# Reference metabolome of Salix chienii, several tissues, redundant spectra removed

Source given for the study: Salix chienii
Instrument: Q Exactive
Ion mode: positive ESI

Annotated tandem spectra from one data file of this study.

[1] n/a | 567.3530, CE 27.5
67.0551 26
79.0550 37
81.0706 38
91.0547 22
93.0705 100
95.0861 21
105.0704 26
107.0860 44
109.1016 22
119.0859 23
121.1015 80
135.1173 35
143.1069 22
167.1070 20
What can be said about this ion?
The ion is C31H51O9+. Estimated probability 0.97.
Annotated peaks: 67.0551 C5H7+ | 79.0550 C6H7+ | 81.0706 C6H9+ | 91.0547 C7H7+ | 93.0705 C7H9+ | 95.0861 C7H11+ | 105.0704 C8H9+ | 107.0860 C8H11+ | 109.1016 C8H13+ | 119.0859 C9H11+ | 121.1015 C9H13+ | 135.1173 C10H15+ | 143.1069 C8H15O2+ | 167.1070 C10H15O2+

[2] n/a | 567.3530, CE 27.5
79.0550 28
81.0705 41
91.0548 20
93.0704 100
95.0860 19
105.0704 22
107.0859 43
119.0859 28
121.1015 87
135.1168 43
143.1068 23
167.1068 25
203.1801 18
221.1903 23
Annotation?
The ion is C31H51O9+. Estimated probability 0.97.
Annotated peaks: 79.0550 C6H7+ | 81.0705 C6H9+ | 91.0548 C7H7+ | 93.0704 C7H9+ | 95.0860 C7H11+ | 105.0704 C8H9+ | 107.0859 C8H11+ | 119.0859 C9H11+ | 121.1015 C9H13+ | 135.1168 C10H15+ | 143.1068 C8H15O2+ | 167.1068 C10H15O2+ | 203.1801 C15H23+ | 221.1903 C15H25O+

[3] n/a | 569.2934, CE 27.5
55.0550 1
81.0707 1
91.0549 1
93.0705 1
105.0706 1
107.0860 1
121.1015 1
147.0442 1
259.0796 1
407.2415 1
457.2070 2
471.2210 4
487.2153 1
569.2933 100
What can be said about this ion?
C27H46NaO11+; most likely C27H46O11 as [M+Na]+. No structure assigned. Estimated probability 0.94.
Annotated peaks: 55.0550 C4H7+ | 81.0707 C6H9+ | 91.0549 C7H7+ | 93.0705 C7H9+ | 105.0706 C8H9+ | 107.0860 C8H11+ | 121.1015 C9H13+ | 147.0442 C9H7O2+ | 259.0796 C9H16NaO7+ | 407.2415 C21H36NaO6+ | 471.2210 C21H36NaO10+ (loss of C6H10O) | 487.2153 C21H36NaO11+ (loss of C6H10) | 569.2933 precursor

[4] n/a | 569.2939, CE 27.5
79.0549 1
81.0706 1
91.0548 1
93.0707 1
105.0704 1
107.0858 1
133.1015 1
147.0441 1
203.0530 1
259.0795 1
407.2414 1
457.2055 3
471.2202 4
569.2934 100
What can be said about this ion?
C27H46NaO11+; most likely C27H46O11 as [M+Na]+. No structure assigned. Estimated probability 0.93.
Annotated peaks: 79.0549 C6H7+ | 81.0706 C6H9+ | 91.0548 C7H7+ | 93.0707 C7H9+ | 105.0704 C8H9+ | 107.0858 C8H11+ | 133.1015 C10H13+ | 147.0441 C9H7O2+ | 203.0530 C6H12NaO6+ | 259.0795 C9H16NaO7+ | 407.2414 C21H36NaO6+ | 471.2202 C21H36NaO10+ (loss of C6H10O) | 569.2934 precursor

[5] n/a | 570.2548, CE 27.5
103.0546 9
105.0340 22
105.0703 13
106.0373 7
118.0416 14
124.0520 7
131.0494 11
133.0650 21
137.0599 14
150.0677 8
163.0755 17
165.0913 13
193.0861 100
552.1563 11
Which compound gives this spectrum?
C27H40NO12+; most likely C27H36O12 as [M+NH4]+. No structure assigned. Estimated probability 0.98.
Annotated peaks: 103.0546 C8H7+ | 105.0340 C7H5O+ | 105.0703 C8H9+ | 118.0416 C8H6O+• | 131.0494 C9H7O+ | 133.0650 C9H9O+ | 137.0599 C8H9O2+ | 163.0755 C10H11O2+ | 165.0913 C10H13O2+ | 193.0861 C11H13O3+

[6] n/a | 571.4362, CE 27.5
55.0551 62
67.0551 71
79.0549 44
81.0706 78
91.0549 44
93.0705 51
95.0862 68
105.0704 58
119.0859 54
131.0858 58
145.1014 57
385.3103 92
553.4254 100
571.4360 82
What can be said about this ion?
The ion is C36H59O5+. Estimated probability 0.96.
Annotated peaks: 55.0551 C4H7+ | 67.0551 C5H7+ | 79.0549 C6H7+ | 81.0706 C6H9+ | 91.0549 C7H7+ | 93.0705 C7H9+ | 95.0862 C7H11+ | 105.0704 C8H9+ | 119.0859 C9H11+ | 131.0858 C10H11+ | 145.1014 C11H13+ | 385.3103 C26H41O2+ | 553.4254 C36H57O4+ (loss of H2O) | 571.4360 precursor

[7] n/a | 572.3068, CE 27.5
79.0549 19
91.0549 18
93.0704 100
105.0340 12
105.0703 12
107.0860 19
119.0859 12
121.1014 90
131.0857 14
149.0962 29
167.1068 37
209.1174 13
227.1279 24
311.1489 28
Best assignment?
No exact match. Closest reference: Cuniloside, CC(C)(O)C1CC=C(C(=O)OCC2OC(OC(=O)C3=CCC(C(C)(C)O)CC3)C(O)C(O)C2O)CC1 ([M+NH4]+ 530.2960), shifted by +42.0106 (+C2H2O). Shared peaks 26, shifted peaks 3. Ion C28H46NO11+, neutral C28H42O11. Treat the relationship as a lead only.
Annotated peaks: 79.0549 C6H7+ | 91.0549 C7H7+ | 93.0704 C7H9+ | 105.0703 C8H9+ | 107.0860 C8H11+ | 119.0859 C9H11+ | 121.1014 C9H13+ | 131.0857 C10H11+ | 149.0962 C10H13O+ | 167.1068 C10H15O2+ | 209.1174 C12H17O3+

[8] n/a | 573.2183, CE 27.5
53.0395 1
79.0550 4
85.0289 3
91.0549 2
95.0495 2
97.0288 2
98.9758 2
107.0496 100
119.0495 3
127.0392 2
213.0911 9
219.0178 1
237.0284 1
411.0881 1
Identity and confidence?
The ion is C26H37O14+. Class: Organooxygen compounds. Estimated probability 0.98.
Annotated peaks: 79.0550 C6H7+ | 107.0496 C7H7O+ | 213.0911 C14H13O2+

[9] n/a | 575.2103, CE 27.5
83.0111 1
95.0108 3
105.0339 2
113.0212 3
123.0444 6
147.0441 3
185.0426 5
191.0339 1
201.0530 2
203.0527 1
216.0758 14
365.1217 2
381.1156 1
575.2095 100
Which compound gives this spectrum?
C27H36NaO12+; most likely C27H36O12 as [M+Na]+. No structure assigned. Estimated probability 0.99.
Annotated peaks: 83.0111 C2H4NaO2+ | 95.0108 C3H4NaO2+ | 105.0339 C7H5O+ | 113.0212 C3H6NaO3+ | 123.0444 C7H7O2+ | 147.0441 C9H7O2+ | 185.0426 C6H10NaO5+ | 191.0339 C10H7O4+ | 201.0530 C10H10NaO3+ | 203.0527 C6H12NaO6+ | 216.0758 C11H13NaO3+• | 365.1217 C16H22NaO8+ | 381.1156 C16H22NaO9+ | 575.2095 precursor
Candidates for C27H36O12 [M+Na]+, with the chance of each: 9% C=CCc1cc(OC)c(OC(CO)C(OC2OC(CO)C(O)C(O)C2O)c2ccc(O)c(OC)c2)c(OC)c1 (in silico) | 7% C=CCc1cc(OC)c(OC(COC2OC(CO)C(O)C(O)C2O)C(O)c2ccc(O)c(OC)c2)c(OC)c1 (in silico) | 84% not listed

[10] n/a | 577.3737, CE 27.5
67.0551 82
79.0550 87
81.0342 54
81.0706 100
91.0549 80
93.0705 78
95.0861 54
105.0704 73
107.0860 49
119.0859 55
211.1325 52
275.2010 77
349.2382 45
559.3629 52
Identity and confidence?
The ion is C33H53O8+. Estimated probability 0.96.
Annotated peaks: 67.0551 C5H7+ | 79.0550 C6H7+ | 81.0342 C5H5O+ | 81.0706 C6H9+ | 91.0549 C7H7+ | 93.0705 C7H9+ | 95.0861 C7H11+ | 105.0704 C8H9+ | 107.0860 C8H11+ | 119.0859 C9H11+ | 211.1325 C12H19O3+ | 275.2010 C18H27O2+ | 349.2382 C21H33O4+ | 559.3629 C33H51O7+ (loss of H2O)

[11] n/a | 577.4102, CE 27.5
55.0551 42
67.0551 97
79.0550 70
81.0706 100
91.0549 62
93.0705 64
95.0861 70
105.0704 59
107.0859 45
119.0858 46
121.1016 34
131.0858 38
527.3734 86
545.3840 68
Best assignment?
C34H57O7+; most likely C34H56O7 as [M+H]+. No structure assigned. Estimated probability 0.76.
Annotated peaks: 55.0551 C4H7+ | 67.0551 C5H7+ | 79.0550 C6H7+ | 81.0706 C6H9+ | 91.0549 C7H7+ | 93.0705 C7H9+ | 95.0861 C7H11+ | 105.0704 C8H9+ | 107.0859 C8H11+ | 119.0858 C9H11+ | 121.1016 C9H13+ | 131.0858 C10H11+ | 527.3734 C33H51O5+ (loss of CH6O2) | 545.3840 C33H53O6+ (loss of CH4O)

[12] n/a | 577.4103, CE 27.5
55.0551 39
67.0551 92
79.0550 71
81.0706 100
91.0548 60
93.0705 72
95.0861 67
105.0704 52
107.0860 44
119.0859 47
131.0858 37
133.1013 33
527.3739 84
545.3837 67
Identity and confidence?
C34H57O7+; most likely C34H56O7 as [M+H]+. No structure assigned. Estimated probability 0.76.
Annotated peaks: 55.0551 C4H7+ | 67.0551 C5H7+ | 79.0550 C6H7+ | 81.0706 C6H9+ | 91.0548 C7H7+ | 93.0705 C7H9+ | 95.0861 C7H11+ | 105.0704 C8H9+ | 107.0860 C8H11+ | 119.0859 C9H11+ | 131.0858 C10H11+ | 133.1013 C10H13+ | 527.3739 C33H51O5+ (loss of CH6O2) | 545.3837 C33H53O6+ (loss of CH4O)

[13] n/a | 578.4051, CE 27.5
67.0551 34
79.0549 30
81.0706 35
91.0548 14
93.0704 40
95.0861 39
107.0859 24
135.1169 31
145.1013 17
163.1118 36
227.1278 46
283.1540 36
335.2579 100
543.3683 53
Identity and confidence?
C33H56NO7+; most likely C33H52O7 as [M+NH4]+. No structure assigned. Estimated probability 0.98.
Annotated peaks: 67.0551 C5H7+ | 79.0549 C6H7+ | 81.0706 C6H9+ | 91.0548 C7H7+ | 93.0704 C7H9+ | 95.0861 C7H11+ | 107.0859 C8H11+ | 135.1169 C10H15+ | 145.1013 C11H13+ | 163.1118 C11H15O+ | 227.1278 C12H19O4+ | 283.1540 C15H23O5+ | 335.2579 C21H35O3+ | 543.3683 C33H51O6+ (loss of H2O + NH3)

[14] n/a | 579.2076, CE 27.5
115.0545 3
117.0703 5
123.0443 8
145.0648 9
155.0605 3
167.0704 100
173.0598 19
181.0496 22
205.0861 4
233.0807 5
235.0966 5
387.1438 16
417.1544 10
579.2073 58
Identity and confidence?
The ion is C28H35O13+. Class: Lignan glycosides. Estimated probability 1.00.
Annotated peaks: 117.0703 C9H9+ | 123.0443 C7H7O2+ | 145.0648 C10H9O+ | 167.0704 C9H11O3+ | 173.0598 C11H9O2+ | 181.0496 C9H9O4+ | 205.0861 C12H13O3+ | 233.0807 C13H13O4+ | 235.0966 C13H15O4+ | 387.1438 C21H23O7+ | 417.1544 C22H25O8+ | 579.2073 precursor

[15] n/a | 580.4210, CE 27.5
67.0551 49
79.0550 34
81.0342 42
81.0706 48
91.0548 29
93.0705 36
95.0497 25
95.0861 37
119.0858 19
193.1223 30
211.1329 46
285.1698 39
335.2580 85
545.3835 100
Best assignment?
C33H58NO7+; most likely C33H54O7 as [M+NH4]+. No structure assigned. Estimated probability 0.99.
Annotated peaks: 67.0551 C5H7+ | 79.0550 C6H7+ | 81.0342 C5H5O+ | 81.0706 C6H9+ | 91.0548 C7H7+ | 93.0705 C7H9+ | 95.0497 C6H7O+ | 95.0861 C7H11+ | 119.0858 C9H11+ | 193.1223 C12H17O2+ | 211.1329 C12H19O3+ | 285.1698 C15H25O5+ | 335.2580 C21H35O3+ | 545.3835 C33H53O6+ (loss of H2O + NH3)

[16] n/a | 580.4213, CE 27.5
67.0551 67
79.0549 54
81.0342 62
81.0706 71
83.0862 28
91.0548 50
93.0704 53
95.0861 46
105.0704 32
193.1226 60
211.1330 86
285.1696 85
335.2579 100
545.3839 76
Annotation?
C33H58NO7+; most likely C33H54O7 as [M+NH4]+. No structure assigned. Estimated probability 0.99.
Annotated peaks: 67.0551 C5H7+ | 79.0549 C6H7+ | 81.0342 C5H5O+ | 81.0706 C6H9+ | 83.0862 C6H11+ | 91.0548 C7H7+ | 93.0704 C7H9+ | 95.0861 C7H11+ | 105.0704 C8H9+ | 193.1226 C12H17O2+ | 211.1330 C12H19O3+ | 285.1696 C15H25O5+ | 335.2579 C21H35O3+ | 545.3839 C33H53O6+ (loss of H2O + NH3)

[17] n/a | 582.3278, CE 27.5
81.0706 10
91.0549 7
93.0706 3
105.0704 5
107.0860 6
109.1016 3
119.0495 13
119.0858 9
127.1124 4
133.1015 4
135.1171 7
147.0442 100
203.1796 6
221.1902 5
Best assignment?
C30H48NO10+; most likely C30H44O10 as [M+NH4]+. No structure assigned. Estimated probability 0.99.
Annotated peaks: 81.0706 C6H9+ | 91.0549 C7H7+ | 105.0704 C8H9+ | 107.0860 C8H11+ | 119.0495 C8H7O+ | 119.0858 C9H11+ | 133.1015 C10H13+ | 135.1171 C10H15+ | 147.0442 C9H7O2+ | 203.1796 C15H23+ | 221.1902 C15H25O+

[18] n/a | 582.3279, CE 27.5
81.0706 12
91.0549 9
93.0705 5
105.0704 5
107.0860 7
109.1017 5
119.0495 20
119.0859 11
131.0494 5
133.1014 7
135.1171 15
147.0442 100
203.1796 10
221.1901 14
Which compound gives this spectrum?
C30H48NO10+; most likely C30H44O10 as [M+NH4]+. No structure assigned. Estimated probability 0.99.
Annotated peaks: 81.0706 C6H9+ | 91.0549 C7H7+ | 93.0705 C7H9+ | 105.0704 C8H9+ | 107.0860 C8H11+ | 109.1017 C8H13+ | 119.0495 C8H7O+ | 119.0859 C9H11+ | 131.0494 C9H7O+ | 133.1014 C10H13+ | 135.1171 C10H15+ | 147.0442 C9H7O2+ | 203.1796 C15H23+ | 221.1901 C15H25O+

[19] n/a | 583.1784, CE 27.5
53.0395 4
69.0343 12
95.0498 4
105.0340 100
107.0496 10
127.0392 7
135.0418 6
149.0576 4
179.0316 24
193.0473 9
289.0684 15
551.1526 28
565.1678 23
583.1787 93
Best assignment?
C28H32NaO12+; most likely C28H32O12 as [M+Na]+. No structure assigned. Estimated probability 0.96.
Annotated peaks: 69.0343 C4H5O+ | 105.0340 C7H5O+ | 107.0496 C7H7O+ | 127.0392 C6H7O3+ | 135.0418 C6H8NaO2+ | 179.0316 C7H8NaO4+ | 193.0473 C8H10NaO4+ | 289.0684 C13H14NaO6+ | 551.1526 C27H28NaO11+ (loss of CH4O) | 565.1678 C28H30NaO11+ (loss of H2O) | 583.1787 precursor

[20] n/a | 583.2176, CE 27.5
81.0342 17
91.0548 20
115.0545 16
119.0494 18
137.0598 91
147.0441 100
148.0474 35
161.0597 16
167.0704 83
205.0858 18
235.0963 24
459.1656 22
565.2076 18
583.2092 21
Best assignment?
C31H35O11+; most likely C31H34O11 as [M+H]+. No structure assigned. Estimated probability 0.82.
Annotated peaks: 81.0342 C5H5O+ | 91.0548 C7H7+ | 115.0545 C9H7+ | 119.0494 C8H7O+ | 137.0598 C8H9O2+ | 147.0441 C9H7O2+ | 161.0597 C10H9O2+ | 167.0704 C9H11O3+ | 205.0858 C12H13O3+ | 235.0963 C13H15O4+ | 459.1656 C24H27O9+ | 565.2076 C31H33O10+ (loss of H2O)

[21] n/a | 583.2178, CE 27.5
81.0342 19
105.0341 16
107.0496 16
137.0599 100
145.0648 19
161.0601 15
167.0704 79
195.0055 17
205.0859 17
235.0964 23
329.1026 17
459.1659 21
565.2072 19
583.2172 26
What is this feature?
The ion is C31H35O11+. Estimated probability 1.00.
Annotated peaks: 81.0342 C5H5O+ | 105.0341 C7H5O+ | 107.0496 C7H7O+ | 137.0599 C8H9O2+ | 145.0648 C10H9O+ | 161.0601 C10H9O2+ | 167.0704 C9H11O3+ | 205.0859 C12H13O3+ | 235.0964 C13H15O4+ | 329.1026 C18H17O6+ | 459.1659 C24H27O9+ | 565.2072 C31H33O10+ (loss of H2O) | 583.2172 precursor

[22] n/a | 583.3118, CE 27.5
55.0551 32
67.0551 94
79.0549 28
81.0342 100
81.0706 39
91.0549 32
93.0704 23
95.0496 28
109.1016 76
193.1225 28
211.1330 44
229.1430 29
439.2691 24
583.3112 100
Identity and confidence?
The ion is C30H47O11+. Estimated probability 0.99.
Annotated peaks: 55.0551 C4H7+ | 67.0551 C5H7+ | 79.0549 C6H7+ | 81.0342 C5H5O+ | 81.0706 C6H9+ | 91.0549 C7H7+ | 93.0704 C7H9+ | 95.0496 C6H7O+ | 109.1016 C8H13+ | 193.1225 C12H17O2+ | 211.1330 C12H19O3+ | 229.1430 C12H21O4+ | 439.2691 C24H39O7+ | 583.3112 precursor

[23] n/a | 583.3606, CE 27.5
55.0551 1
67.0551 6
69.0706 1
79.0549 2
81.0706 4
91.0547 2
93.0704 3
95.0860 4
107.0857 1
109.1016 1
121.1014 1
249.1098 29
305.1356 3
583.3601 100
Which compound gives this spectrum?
C33H52NaO7+; most likely C33H52O7 as [M+Na]+. No structure assigned. Estimated probability 0.91.
Annotated peaks: 55.0551 C4H7+ | 67.0551 C5H7+ | 69.0706 C5H9+ | 79.0549 C6H7+ | 81.0706 C6H9+ | 91.0547 C7H7+ | 93.0704 C7H9+ | 95.0860 C7H11+ | 107.0857 C8H11+ | 109.1016 C8H13+ | 121.1014 C9H13+ | 249.1098 C12H18NaO4+ | 305.1356 C15H22NaO5+ | 583.3601 precursor

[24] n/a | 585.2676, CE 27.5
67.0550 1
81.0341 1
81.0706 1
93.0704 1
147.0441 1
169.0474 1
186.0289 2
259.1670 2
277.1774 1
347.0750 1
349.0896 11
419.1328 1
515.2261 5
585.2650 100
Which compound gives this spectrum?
C30H42NaO10+; most likely C30H42O10 as [M+Na]+. No structure assigned. Estimated probability 0.99.
Annotated peaks: 67.0550 C5H7+ | 81.0341 C5H5O+ | 81.0706 C6H9+ | 93.0704 C7H9+ | 147.0441 C9H7O2+ | 169.0474 C6H10NaO4+ | 186.0289 C9H7NaO3+• | 259.1670 C15H24NaO2+ | 277.1774 C15H26NaO3+ | 347.0750 C15H16NaO8+ | 349.0896 C15H18NaO8+ | 515.2261 C26H36NaO9+ (loss of C4H6O) | 585.2650 precursor

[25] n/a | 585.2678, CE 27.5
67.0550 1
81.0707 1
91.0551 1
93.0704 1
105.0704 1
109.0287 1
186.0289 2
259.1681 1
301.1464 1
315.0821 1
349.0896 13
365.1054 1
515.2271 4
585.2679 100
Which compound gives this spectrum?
C30H42NaO10+; most likely C30H42O10 as [M+Na]+. No structure assigned. Estimated probability 1.00.
Annotated peaks: 67.0550 C5H7+ | 81.0707 C6H9+ | 91.0551 C7H7+ | 93.0704 C7H9+ | 105.0704 C8H9+ | 109.0287 C6H5O2+ | 186.0289 C9H7NaO3+• | 259.1681 C15H24NaO2+ | 349.0896 C15H18NaO8+ | 585.2679 precursor

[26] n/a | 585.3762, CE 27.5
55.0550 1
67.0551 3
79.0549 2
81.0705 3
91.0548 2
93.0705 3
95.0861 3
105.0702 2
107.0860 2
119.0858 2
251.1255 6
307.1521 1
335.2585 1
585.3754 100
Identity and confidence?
C33H54NaO7+; most likely C33H54O7 as [M+Na]+. No structure assigned. Estimated probability 0.92.
Annotated peaks: 55.0550 C4H7+ | 67.0551 C5H7+ | 79.0549 C6H7+ | 81.0705 C6H9+ | 91.0548 C7H7+ | 93.0705 C7H9+ | 95.0861 C7H11+ | 105.0702 C8H9+ | 107.0860 C8H11+ | 119.0858 C9H11+ | 251.1255 C12H20NaO4+ | 307.1521 C15H24NaO5+ | 335.2585 C21H35O3+ | 585.3754 precursor

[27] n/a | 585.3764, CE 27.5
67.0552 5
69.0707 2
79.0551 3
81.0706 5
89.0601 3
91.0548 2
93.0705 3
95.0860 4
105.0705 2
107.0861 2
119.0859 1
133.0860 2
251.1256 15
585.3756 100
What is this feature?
C33H54NaO7+; most likely C33H54O7 as [M+Na]+. No structure assigned. Estimated probability 0.92.
Annotated peaks: 67.0552 C5H7+ | 69.0707 C5H9+ | 79.0551 C6H7+ | 81.0706 C6H9+ | 91.0548 C7H7+ | 93.0705 C7H9+ | 95.0860 C7H11+ | 105.0705 C8H9+ | 107.0861 C8H11+ | 119.0859 C9H11+ | 251.1256 C12H20NaO4+ | 585.3756 precursor

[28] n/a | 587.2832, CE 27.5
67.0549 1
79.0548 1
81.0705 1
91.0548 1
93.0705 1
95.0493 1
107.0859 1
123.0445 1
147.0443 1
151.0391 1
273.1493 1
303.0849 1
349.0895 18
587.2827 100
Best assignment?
C30H44NaO10+; most likely C30H44O10 as [M+Na]+. No structure assigned. Estimated probability 0.92.
Annotated peaks: 81.0705 C6H9+ | 123.0445 C7H7O2+ | 147.0443 C9H7O2+ | 303.0849 C14H16NaO6+ | 349.0895 C15H18NaO8+ | 587.2827 precursor
Candidates for C30H44O10 [M+Na]+, with the chance of each: 39% CC(C)C1CCC2(C)C(O)CCC(C)(O)C2C1OC1OC(COC(=O)C=Cc2ccc(O)cc2)C(O)C(O)C1O | 61% not listed

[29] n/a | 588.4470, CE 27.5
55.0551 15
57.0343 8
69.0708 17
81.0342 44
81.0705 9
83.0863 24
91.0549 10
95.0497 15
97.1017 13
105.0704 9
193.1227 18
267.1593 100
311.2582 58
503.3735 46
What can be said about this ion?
C32H62NO8+; most likely C32H58O8 as [M+NH4]+. No structure assigned. Estimated probability 0.92.
Annotated peaks: 55.0551 C4H7+ | 57.0343 C3H5O+ | 69.0708 C5H9+ | 81.0342 C5H5O+ | 81.0705 C6H9+ | 83.0863 C6H11+ | 91.0549 C7H7+ | 95.0497 C6H7O+ | 97.1017 C7H13+ | 105.0704 C8H9+ | 193.1227 C12H17O2+ | 267.1593 C15H23O4+ | 311.2582 C19H35O3+ | 503.3735 C31H51O5+ (loss of CH11NO3)

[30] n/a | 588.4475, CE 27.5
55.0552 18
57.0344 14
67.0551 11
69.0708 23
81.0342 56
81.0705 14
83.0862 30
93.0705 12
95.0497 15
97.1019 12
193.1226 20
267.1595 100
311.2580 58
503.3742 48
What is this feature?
C32H62NO8+; most likely C32H58O8 as [M+NH4]+. No structure assigned. Estimated probability 0.92.
Annotated peaks: 55.0552 C4H7+ | 57.0344 C3H5O+ | 67.0551 C5H7+ | 69.0708 C5H9+ | 81.0342 C5H5O+ | 81.0705 C6H9+ | 83.0862 C6H11+ | 93.0705 C7H9+ | 95.0497 C6H7O+ | 97.1019 C7H13+ | 193.1226 C12H17O2+ | 267.1595 C15H23O4+ | 311.2580 C19H35O3+ | 503.3742 C31H51O5+ (loss of CH11NO3)

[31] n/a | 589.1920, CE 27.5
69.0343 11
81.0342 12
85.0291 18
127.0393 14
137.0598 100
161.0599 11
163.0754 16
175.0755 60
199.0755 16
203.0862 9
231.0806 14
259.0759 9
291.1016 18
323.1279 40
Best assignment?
The ion is C29H33O13+. Estimated probability 0.99.
Annotated peaks: 69.0343 C4H5O+ | 81.0342 C5H5O+ | 85.0291 C4H5O2+ | 127.0393 C6H7O3+ | 137.0598 C8H9O2+ | 161.0599 C10H9O2+ | 163.0754 C10H11O2+ | 175.0755 C11H11O2+ | 199.0755 C13H11O2+ | 203.0862 C16H11+ | 231.0806 C17H11O+ | 259.0759 C18H11O2+ | 291.1016 C19H15O3+ | 323.1279 C20H19O4+

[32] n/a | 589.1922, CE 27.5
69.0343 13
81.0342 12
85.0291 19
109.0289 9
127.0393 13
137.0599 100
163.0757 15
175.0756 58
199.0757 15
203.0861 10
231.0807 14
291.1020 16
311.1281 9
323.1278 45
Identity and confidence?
The ion is C29H33O13+. Estimated probability 0.99.
Annotated peaks: 69.0343 C4H5O+ | 81.0342 C5H5O+ | 85.0291 C4H5O2+ | 109.0289 C6H5O2+ | 127.0393 C6H7O3+ | 137.0599 C8H9O2+ | 163.0757 C10H11O2+ | 175.0756 C11H11O2+ | 199.0757 C13H11O2+ | 203.0861 C16H11+ | 231.0807 C17H11O+ | 291.1020 C19H15O3+ | 311.1281 C19H19O4+ | 323.1278 C20H19O4+

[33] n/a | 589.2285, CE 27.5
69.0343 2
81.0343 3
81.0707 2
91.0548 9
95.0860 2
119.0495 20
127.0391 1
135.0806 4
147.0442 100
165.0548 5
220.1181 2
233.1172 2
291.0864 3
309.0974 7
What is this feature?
The ion is C30H37O12+. Estimated probability 0.91.
Annotated peaks: 91.0548 C7H7+ | 119.0495 C8H7O+ | 135.0806 C9H11O+ | 147.0442 C9H7O2+ | 165.0548 C9H9O3+ | 309.0974 C15H17O7+
